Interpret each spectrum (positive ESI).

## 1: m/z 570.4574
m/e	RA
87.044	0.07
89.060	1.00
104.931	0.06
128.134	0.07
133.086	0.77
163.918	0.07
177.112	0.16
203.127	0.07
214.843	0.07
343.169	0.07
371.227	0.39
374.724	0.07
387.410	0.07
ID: C29H64NO9+; most likely C29H60O9 as [M+NH4]+. No structure assigned. Class: Organooxygen compounds. (p = 0.93). RT = 329 s.
Chance of each structure for C29H60O9 [M+NH4]+: CCCCCCCCCCCC(C)OCCOCCOCCOCCOCCOCCOCCOCCO 0.26 | CCCCCCCCCCCCCOCCOCCOCCOCCOCCOCCOCCOCCO 0.14 | CCCCCCCCCCC(CC)OCCOCCOCCOCCOCCOCCOCCOCCO (in silico) 0.04 | CCCCCCC(CCCCCC)OCCOCCOCCOCCOCCOCCOCCOCCO (in silico) 0.03 | not listed 0.53
Fragment ions: 371.227 C16H35O9+ | 203.127 C10H19O4+ | 177.112 C8H17O4+ | 133.086 C6H13O3+ | 89.060 C4H9O2+ | 87.044 C4H7O2+

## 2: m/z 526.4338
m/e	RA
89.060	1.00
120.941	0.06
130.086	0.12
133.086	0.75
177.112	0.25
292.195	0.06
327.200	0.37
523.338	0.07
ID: C27H60NO8+; most likely C27H56O8 as [M+NH4]+. No structure assigned. Class: Organooxygen compounds. (p = 0.97). RT = 330 s.
Chance of each structure for C27H56O8 [M+NH4]+: CCCCCCCCCCCCCOCCOCCOCCOCCOCCOCCOCCO 0.19 | CCCCCCCCCCCC(C)OCCOCCOCCOCCOCCOCCOCCO (in silico) 0.10 | not listed 0.71
Fragment ions: 327.200 C14H31O8+

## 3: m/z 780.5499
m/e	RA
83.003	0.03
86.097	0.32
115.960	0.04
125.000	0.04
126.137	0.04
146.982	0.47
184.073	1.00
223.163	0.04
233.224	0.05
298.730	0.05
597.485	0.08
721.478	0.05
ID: Composition C42H80NNaO8P+; not identified further. Class: Glycerophospholipids. (p = 0.99). RT = 333 s.
Fragment ions: 721.478 C39H71NaO8P+ | 146.982 C2H5NaO4P+ | 86.097 C5H12N+

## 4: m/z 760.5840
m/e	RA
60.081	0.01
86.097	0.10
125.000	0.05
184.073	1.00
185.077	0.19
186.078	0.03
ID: phosphatidylcholine; PC 34:1; C42H82NO8P; [M+H]+. RT = 338 s.
Fragment ions: 184.073 C5H15NO4P+ | 125.000 C2H6O4P+ | 86.097 C5H12N+

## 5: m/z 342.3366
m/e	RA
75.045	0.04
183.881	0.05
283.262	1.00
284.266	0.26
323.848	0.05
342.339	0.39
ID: Composition C21H44NO2+; not identified further. Class: Organonitrogen compounds. (p = 0.99). RT = 358 s.
Fragment ions: 342.339 precursor | 283.262 C18H35O2+

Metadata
MS platform: Q Exactive
Sample: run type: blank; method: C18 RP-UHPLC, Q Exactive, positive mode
